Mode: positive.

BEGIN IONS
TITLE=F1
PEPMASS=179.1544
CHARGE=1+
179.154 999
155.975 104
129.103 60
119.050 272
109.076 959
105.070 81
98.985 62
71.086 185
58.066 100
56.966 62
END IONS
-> The ion is C11H19N2+. RT 1.1 min.
Peak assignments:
58.066 C3H8N+
71.086 C5H11+
105.070 C8H9+ (C3H10N2 lost)
109.076 C6H9N2+ (C5H10 lost)
179.154 C11H19N2+ (precursor)

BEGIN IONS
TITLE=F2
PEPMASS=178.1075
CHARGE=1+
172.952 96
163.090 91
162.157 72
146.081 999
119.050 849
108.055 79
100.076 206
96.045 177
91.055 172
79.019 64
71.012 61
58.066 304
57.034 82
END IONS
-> The ion is C7H16NO4+. RT 2.1 min.
Peak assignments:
57.034 C3H5O+
58.066 C3H8N+
71.012 C3H3O2+
79.019 C5H3O+ (C2H13NO3 lost)
96.045 C5H6NO+ (C2H10O3 lost)
100.076 C5H10NO+ (C2H6O3 lost)
146.081 C6H12NO3+ (CH4O lost)

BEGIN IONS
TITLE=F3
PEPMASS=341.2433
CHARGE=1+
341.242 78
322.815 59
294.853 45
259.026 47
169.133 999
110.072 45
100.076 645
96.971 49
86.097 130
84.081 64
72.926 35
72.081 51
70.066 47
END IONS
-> The ion is C18H33N2O4+. RT 2.5 min.
Peak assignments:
70.066 C4H8N+
72.081 C4H10N+
84.081 C5H10N+
86.097 C5H12N+
100.076 C5H10NO+
169.133 C9H17N2O+
341.242 C18H33N2O4+ (precursor)

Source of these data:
Organism: Rattus norvegicus
Instrument: Q Exactive
Extract: methanol-water methanol-water (1:1)
Time: time point 4
Strain: Sprague Dawley
Method: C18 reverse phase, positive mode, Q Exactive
Material: feces
Treatment: control diet
Sleep: sleep deprivation
Latitude and longitude as deposited: 42.06 N, 87.67 W
Dataset: ONR Primary - Stool and Plasma
Keywords: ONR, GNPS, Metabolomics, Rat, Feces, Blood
